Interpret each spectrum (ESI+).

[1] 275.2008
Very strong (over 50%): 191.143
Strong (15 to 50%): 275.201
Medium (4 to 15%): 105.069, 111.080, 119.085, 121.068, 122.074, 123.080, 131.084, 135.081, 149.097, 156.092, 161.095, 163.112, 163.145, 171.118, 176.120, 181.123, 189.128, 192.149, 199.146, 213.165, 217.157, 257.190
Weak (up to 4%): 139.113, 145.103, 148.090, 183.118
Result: Composition C18H27O2+; not identified further. Observed at 343 s.
Annotated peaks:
- m/z 275.201 C18H27O2+ (precursor)
- m/z 257.190 C18H25O+ (loss of H2O)
- m/z 213.165 C16H21+ (loss of C2H6O2)
- m/z 191.143 C13H19O+ (loss of C5H8O)
- m/z 189.128 C13H17O+ (loss of C5H10O)
- m/z 181.123 C11H17O2+ (loss of C7H10)
- m/z 171.118 C13H15+
- m/z 163.112 C11H15O+
- m/z 161.095 C11H13O+
- m/z 149.097 C10H13O+
- m/z 135.081 C9H11O+
- m/z 123.080 C8H11O+
- m/z 119.085 C9H11+
- m/z 111.080 C7H11O+
- m/z 105.069 C8H9+

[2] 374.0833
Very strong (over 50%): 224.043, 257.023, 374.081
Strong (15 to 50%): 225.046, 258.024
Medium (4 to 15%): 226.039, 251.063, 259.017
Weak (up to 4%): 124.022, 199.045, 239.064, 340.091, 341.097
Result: Composition C16H21ClNO5S+; not identified further. Observed at 457 s.
Annotated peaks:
- m/z 374.081 C16H21ClNO5S+ (precursor)
- m/z 259.017 C11H12ClO3S+
- m/z 239.064 C13H16ClS+
- m/z 124.022 C6H6NS+

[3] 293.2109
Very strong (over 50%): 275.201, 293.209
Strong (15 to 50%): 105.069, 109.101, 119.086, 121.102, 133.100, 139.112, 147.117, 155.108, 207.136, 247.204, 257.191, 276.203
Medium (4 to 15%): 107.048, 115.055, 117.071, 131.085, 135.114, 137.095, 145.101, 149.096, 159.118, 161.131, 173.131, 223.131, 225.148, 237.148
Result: Composition C18H29O3+; not identified further. Observed at 218 s.
Annotated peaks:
- m/z 293.209 C18H29O3+ (precursor)
- m/z 275.201 C18H27O2+ (loss of H2O)
- m/z 257.191 C18H25O+ (loss of 2 H2O)
- m/z 247.204 C17H27O+ (loss of CH2O2)
- m/z 237.148 C14H21O3+ (loss of C4H8)
- m/z 225.148 C13H21O3+ (loss of C5H8)
- m/z 159.118 C12H15+
- m/z 149.096 C10H13O+
- m/z 147.117 C11H15+
- m/z 145.101 C11H13+
- m/z 139.112 C9H15O+
- m/z 137.095 C9H13O+
- m/z 131.085 C10H11+
- m/z 121.102 C9H13+
- m/z 119.086 C9H11+
- m/z 115.055 C9H7+
- m/z 109.101 C8H13+
- m/z 107.048 C7H7O+
- m/z 105.069 C8H9+

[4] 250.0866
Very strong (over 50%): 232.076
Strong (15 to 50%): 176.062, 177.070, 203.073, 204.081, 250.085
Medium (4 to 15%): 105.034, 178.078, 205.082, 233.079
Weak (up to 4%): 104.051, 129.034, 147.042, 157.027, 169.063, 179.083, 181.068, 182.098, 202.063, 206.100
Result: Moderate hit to 2-Cyano-3,3-diphenylacrylic acid, N#CC(C(=O)O)=C(c1ccccc1)c1ccccc1; C16H11NO2 as [M+H]+. The formula is firmer than the structure. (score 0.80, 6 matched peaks). Observed at 485 s.
Annotated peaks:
- m/z 250.085 C16H12NO2+ (precursor)
- m/z 232.076 C16H10NO+ (loss of H2O)
- m/z 204.081 C15H10N+ (loss of CH2O2)
- m/z 203.073 C15H9N+•
- m/z 177.070 C14H9+ (loss of C2H3NO2)
- m/z 176.062 C14H8+•
- m/z 105.034 C7H5O+

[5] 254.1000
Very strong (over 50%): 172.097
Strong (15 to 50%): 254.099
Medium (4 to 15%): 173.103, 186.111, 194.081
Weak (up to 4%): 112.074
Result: Ion C10H17NNaO5+, likely [M+Na]+ of C10H17NO5; structure open. Class: Carboxylic acids and derivatives. Observed at 612 s.
Annotated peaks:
- m/z 254.099 C10H17NNaO5+ (precursor)
- m/z 194.081 C10H12NO3+ (loss of H5NaO2)
- m/z 186.111 C9H16NO3+ (loss of CHNaO2)
- m/z 172.097 C8H14NO3+ (loss of C2H3NaO2)
Structure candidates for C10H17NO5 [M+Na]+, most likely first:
- 0.42 2-[acetyl(2-acetyloxyethyl)amino]ethyl acetate, CC(=O)OCCN(CCOC(C)=O)C(C)=O
- 0.04 (2-acetamido-3-acetyloxybutyl) acetate, CC(=O)NC(COC(C)=O)C(C)OC(C)=O
- 0.03 CC(=O)OCC(COC(C)=O)N(C)C(C)=O (in silico)
- 0.51 something else

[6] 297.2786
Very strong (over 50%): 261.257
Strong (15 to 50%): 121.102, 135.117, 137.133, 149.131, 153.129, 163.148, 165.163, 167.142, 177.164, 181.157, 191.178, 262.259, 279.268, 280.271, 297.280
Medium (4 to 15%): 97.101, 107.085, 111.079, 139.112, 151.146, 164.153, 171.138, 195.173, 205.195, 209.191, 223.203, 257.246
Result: Composition C19H37O2+; not identified further. Observed at 568 s.
Annotated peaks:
- m/z 297.280 C19H37O2+ (precursor)
- m/z 279.268 C19H35O+ (loss of H2O)
- m/z 261.257 C19H33+ (loss of 2 H2O)
- m/z 257.246 C16H33O2+ (loss of C3H4)
- m/z 209.191 C14H25O+ (loss of C5H12O)
- m/z 195.173 C13H23O+
- m/z 171.138 C10H19O2+
- m/z 167.142 C11H19O+
- m/z 165.163 C12H21+
- m/z 163.148 C12H19+
- m/z 139.112 C9H15O+
- m/z 137.133 C10H17+
- m/z 135.117 C10H15+
- m/z 107.085 C8H11+
- m/z 97.101 C7H13+

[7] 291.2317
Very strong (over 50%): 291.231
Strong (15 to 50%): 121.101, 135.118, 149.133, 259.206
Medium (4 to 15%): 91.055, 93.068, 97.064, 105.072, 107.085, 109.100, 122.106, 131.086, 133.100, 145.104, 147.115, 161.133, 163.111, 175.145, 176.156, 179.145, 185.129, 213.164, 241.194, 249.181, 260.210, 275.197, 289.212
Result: Composition C19H31O2+; not identified further. Observed at 385 s.
Annotated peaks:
- m/z 291.231 C19H31O2+ (precursor)
- m/z 259.206 C18H27O+ (loss of CH4O)
- m/z 241.194 C18H25+ (loss of CH6O2)
- m/z 213.164 C16H21+ (loss of C3H10O2)
- m/z 176.156 C13H20+•
- m/z 163.111 C11H15O+
- m/z 161.133 C12H17+
- m/z 149.133 C11H17+
- m/z 135.118 C10H15+
- m/z 133.100 C10H13+
- m/z 131.086 C10H11+
- m/z 121.101 C9H13+
- m/z 109.100 C8H13+
- m/z 107.085 C8H11+
- m/z 97.064 C6H9O+
- m/z 91.055 C7H7+
Structure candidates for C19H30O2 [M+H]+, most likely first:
- 0.07 4-Androstenediol, CC12CCC(O)C=C1CCC1C2CCC2(C)C(O)CCC12
- 0.93 something else

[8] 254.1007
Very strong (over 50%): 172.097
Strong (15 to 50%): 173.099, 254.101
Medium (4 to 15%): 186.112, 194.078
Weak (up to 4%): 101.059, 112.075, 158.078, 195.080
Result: Ion C10H17NNaO5+, likely [M+Na]+ of C10H17NO5; structure open. Class: Carboxylic acids and derivatives. Observed at 705 s.
Annotated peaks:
- m/z 254.101 C10H17NNaO5+ (precursor)
- m/z 194.078 C8H13NNaO3+ (loss of C2H4O2)
- m/z 186.112 C9H16NO3+ (loss of CHNaO2)
- m/z 172.097 C8H14NO3+ (loss of C2H3NaO2)
Structure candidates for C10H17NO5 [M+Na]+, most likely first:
- 0.42 2-[acetyl(2-acetyloxyethyl)amino]ethyl acetate, CC(=O)OCCN(CCOC(C)=O)C(C)=O
- 0.04 (2-acetamido-3-acetyloxybutyl) acetate, CC(=O)NC(COC(C)=O)C(C)OC(C)=O
- 0.03 CC(=O)OCC(COC(C)=O)N(C)C(C)=O (in silico)
- 0.51 something else

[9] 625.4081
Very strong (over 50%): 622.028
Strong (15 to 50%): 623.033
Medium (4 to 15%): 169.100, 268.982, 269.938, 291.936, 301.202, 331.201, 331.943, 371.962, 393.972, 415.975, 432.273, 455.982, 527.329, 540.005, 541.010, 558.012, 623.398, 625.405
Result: Unassigned. Observed at 524 s.

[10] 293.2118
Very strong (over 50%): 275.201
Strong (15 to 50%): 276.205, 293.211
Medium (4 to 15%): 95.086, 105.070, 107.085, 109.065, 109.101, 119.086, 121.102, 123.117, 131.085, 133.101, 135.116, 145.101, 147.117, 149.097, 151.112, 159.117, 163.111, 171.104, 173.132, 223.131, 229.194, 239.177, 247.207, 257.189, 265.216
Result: Composition C18H29O3+; not identified further. Observed at 228 s.
Annotated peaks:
- m/z 293.211 C18H29O3+ (precursor)
- m/z 275.201 C18H27O2+ (loss of H2O)
- m/z 265.216 C17H29O2+ (loss of CO)
- m/z 257.189 C18H25O+ (loss of 2 H2O)
- m/z 247.207 C17H27O+ (loss of CH2O2)
- m/z 229.194 C17H25+ (loss of CH2O2 + H2O)
- m/z 223.131 C13H19O3+ (loss of C5H10)
- m/z 173.132 C13H17+
- m/z 163.111 C11H15O+
- m/z 159.117 C12H15+
- m/z 151.112 C10H15O+
- m/z 149.097 C10H13O+
- m/z 147.117 C11H15+
- m/z 145.101 C11H13+
- m/z 135.116 C10H15+
- m/z 133.101 C10H13+
- m/z 131.085 C10H11+
- m/z 123.117 C9H15+
- m/z 121.102 C9H13+
- m/z 119.086 C9H11+
- m/z 109.101 C8H13+
- m/z 109.065 C7H9O+
- m/z 107.085 C8H11+
- m/z 105.070 C8H9+
- m/z 95.086 C7H11+

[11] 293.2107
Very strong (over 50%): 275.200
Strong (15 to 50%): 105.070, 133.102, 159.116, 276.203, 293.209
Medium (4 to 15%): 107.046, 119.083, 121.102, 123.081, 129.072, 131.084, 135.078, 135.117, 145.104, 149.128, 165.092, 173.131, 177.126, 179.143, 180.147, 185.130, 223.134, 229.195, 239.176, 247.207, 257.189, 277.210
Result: Composition C18H29O3+; not identified further. Observed at 371 s.
Annotated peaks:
- m/z 293.209 C18H29O3+ (precursor)
- m/z 275.200 C18H27O2+ (loss of H2O)
- m/z 257.189 C18H25O+ (loss of 2 H2O)
- m/z 229.195 C17H25+ (loss of CH2O2 + H2O)
- m/z 179.143 C12H19O+
- m/z 159.116 C12H15+
- m/z 135.117 C10H15+
- m/z 133.102 C10H13+
- m/z 123.081 C8H11O+
- m/z 121.102 C9H13+
- m/z 105.070 C8H9+

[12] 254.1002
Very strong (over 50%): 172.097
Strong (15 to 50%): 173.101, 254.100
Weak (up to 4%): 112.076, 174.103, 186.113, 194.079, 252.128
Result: Ion C10H17NNaO5+, likely [M+Na]+ of C10H17NO5; structure open. Class: Carboxylic acids and derivatives. Observed at 739 s.
Annotated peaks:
- m/z 254.100 C10H17NNaO5+ (precursor)
- m/z 172.097 C8H14NO3+ (loss of C2H3NaO2)
Structure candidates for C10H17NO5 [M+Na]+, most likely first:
- 0.42 2-[acetyl(2-acetyloxyethyl)amino]ethyl acetate, CC(=O)OCCN(CCOC(C)=O)C(C)=O
- 0.04 (2-acetamido-3-acetyloxybutyl) acetate, CC(=O)NC(COC(C)=O)C(C)OC(C)=O
- 0.03 CC(=O)OCC(COC(C)=O)N(C)C(C)=O (in silico)
- 0.51 something else

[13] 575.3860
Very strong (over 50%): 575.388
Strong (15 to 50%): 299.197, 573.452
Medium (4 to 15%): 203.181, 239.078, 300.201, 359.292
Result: No annotation. Observed at 710 s.

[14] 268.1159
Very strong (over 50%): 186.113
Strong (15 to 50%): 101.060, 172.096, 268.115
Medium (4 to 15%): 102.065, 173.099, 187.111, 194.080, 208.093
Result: Ion C11H19NNaO5+, likely [M+Na]+ of C11H19NO5; structure open. Class: Carboxylic acids and derivatives. Observed at 745 s.
Annotated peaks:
- m/z 268.115 C11H19NNaO5+ (precursor)
- m/z 194.080 C8H13NNaO3+ (loss of C3H6O2)
- m/z 186.113 C9H16NO3+ (loss of C2H3NaO2)
- m/z 172.096 C8H14NO3+ (loss of C3H5NaO2)
- m/z 101.060 C5H9O2+
Structure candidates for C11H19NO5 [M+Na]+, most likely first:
- 0.11 CCC(=O)OCCN(CCOC(C)=O)C(C)=O (in silico)
- 0.09 2-[formyl(2-propanoyloxyethyl)amino]ethyl propanoate, CCC(=O)OCCN(C=O)CCOC(=O)CC
- 0.80 something else

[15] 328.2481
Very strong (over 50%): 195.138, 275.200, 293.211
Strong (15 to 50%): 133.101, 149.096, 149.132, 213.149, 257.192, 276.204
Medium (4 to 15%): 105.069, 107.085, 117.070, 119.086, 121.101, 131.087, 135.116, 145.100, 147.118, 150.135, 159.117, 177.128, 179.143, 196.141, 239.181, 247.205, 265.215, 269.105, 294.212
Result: Ion C18H34NO4+, likely [M+NH4]+ of C18H30O4; structure open. Observed at 228 s.
Annotated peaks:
- m/z 293.211 C18H29O3+ (loss of H2O + NH3)
- m/z 275.200 C18H27O2+ (loss of 2 H2O + NH3)
- m/z 265.215 C17H29O2+ (loss of CH5NO2)
- m/z 247.205 C17H27O+ (loss of CH7NO3)
- m/z 213.149 C12H21O3+
- m/z 195.138 C12H19O2+
- m/z 179.143 C12H19O+
- m/z 177.128 C12H17O+
- m/z 159.117 C12H15+
- m/z 149.132 C11H17+
- m/z 149.096 C10H13O+
- m/z 147.118 C11H15+
- m/z 145.100 C11H13+
- m/z 135.116 C10H15+
- m/z 133.101 C10H13+
- m/z 121.101 C9H13+
- m/z 119.086 C9H11+
- m/z 117.070 C9H9+
- m/z 107.085 C8H11+
- m/z 105.069 C8H9+

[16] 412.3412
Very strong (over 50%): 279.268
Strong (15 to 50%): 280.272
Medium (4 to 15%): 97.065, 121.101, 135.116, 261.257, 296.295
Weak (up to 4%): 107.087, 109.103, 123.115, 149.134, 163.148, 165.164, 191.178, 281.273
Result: Composition C24H46NO4+; not identified further. Observed at 647 s.
Annotated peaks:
- m/z 296.295 C19H38NO+
- m/z 279.268 C19H35O+
- m/z 261.257 C19H33+
- m/z 135.116 C10H15+
- m/z 121.101 C9H13+
- m/z 97.065 C6H9O+
Structure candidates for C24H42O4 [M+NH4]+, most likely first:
- 0.21 3-Acetoxy-1-propen-1-yl 5-methyleneoctadecanoate, C=C(CCCCCCCCCCCCC)CCCC(=O)OC=CCOC(C)=O
- 0.79 something else

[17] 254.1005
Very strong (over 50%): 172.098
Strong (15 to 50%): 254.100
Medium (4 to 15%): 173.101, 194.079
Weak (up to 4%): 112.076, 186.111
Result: Ion C10H17NNaO5+, likely [M+Na]+ of C10H17NO5; structure open. Class: Carboxylic acids and derivatives. Observed at 738 s.
Annotated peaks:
- m/z 254.100 C10H17NNaO5+ (precursor)
- m/z 194.079 C8H13NNaO3+ (loss of C2H4O2)
- m/z 172.098 C8H14NO3+ (loss of C2H3NaO2)
Structure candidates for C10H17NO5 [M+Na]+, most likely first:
- 0.42 2-[acetyl(2-acetyloxyethyl)amino]ethyl acetate, CC(=O)OCCN(CCOC(C)=O)C(C)=O
- 0.04 (2-acetamido-3-acetyloxybutyl) acetate, CC(=O)NC(COC(C)=O)C(C)OC(C)=O
- 0.03 CC(=O)OCC(COC(C)=O)N(C)C(C)=O (in silico)
- 0.51 something else

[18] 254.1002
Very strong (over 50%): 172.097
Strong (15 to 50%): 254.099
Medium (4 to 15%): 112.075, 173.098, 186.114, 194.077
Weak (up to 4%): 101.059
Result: Ion C10H17NNaO5+, likely [M+Na]+ of C10H17NO5; structure open. Class: Carboxylic acids and derivatives. Observed at 641 s.
Annotated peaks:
- m/z 254.099 C10H17NNaO5+ (precursor)
- m/z 172.097 C8H14NO3+ (loss of C2H3NaO2)
- m/z 112.075 C6H10NO+
Structure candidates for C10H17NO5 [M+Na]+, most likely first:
- 0.42 2-[acetyl(2-acetyloxyethyl)amino]ethyl acetate, CC(=O)OCCN(CCOC(C)=O)C(C)=O
- 0.04 (2-acetamido-3-acetyloxybutyl) acetate, CC(=O)NC(COC(C)=O)C(C)OC(C)=O
- 0.03 CC(=O)OCC(COC(C)=O)N(C)C(C)=O (in silico)
- 0.51 something else

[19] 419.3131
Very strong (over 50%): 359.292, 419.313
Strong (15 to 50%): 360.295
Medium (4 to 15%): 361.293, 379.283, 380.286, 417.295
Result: Ion C24H44NaO4+, likely [M+Na]+ of C24H44O4; structure open. Class: Fatty Acyls. Observed at 589 s.
Annotated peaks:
- m/z 419.313 C24H44NaO4+ (precursor)
- m/z 359.292 C22H40NaO2+ (loss of C2H4O2)
Structure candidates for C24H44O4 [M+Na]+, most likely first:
- 0.22 butyl (Z,12R)-12-acetyloxyoctadec-9-enoate, CCCCCCC(CC=CCCCCCCCC(=O)OCCCC)OC(C)=O
- 0.08 C=C(CCCC(C)CCCC(C)CCCC(C)C)C(COC(C)=O)OC(C)=O
- 0.04 9-acetyloxydocos-13-enoic acid, CCCCCCCCC=CCCCC(CCCCCCCC(=O)O)OC(C)=O
- 0.66 something else

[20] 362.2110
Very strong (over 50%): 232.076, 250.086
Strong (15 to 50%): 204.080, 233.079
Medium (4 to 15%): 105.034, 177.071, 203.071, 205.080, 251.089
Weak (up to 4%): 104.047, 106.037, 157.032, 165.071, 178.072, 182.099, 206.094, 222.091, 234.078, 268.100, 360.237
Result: C24H27NO2, seen as [M+H]+. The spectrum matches Octocrylene, CCCCC(CC)COC(=O)C(C#N)=C(c1ccccc1)c1ccccc1 (MSI level 2). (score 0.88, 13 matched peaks). Observed at 487 s.
Annotated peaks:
- m/z 250.086 C16H12NO2+
- m/z 232.076 C16H10NO+
- m/z 222.091 C15H12NO+
- m/z 204.080 C15H10N+

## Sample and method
Source: Cyanobacteria
MS platform: maXis
Study: Cyanobacteria Plate 32 33 34
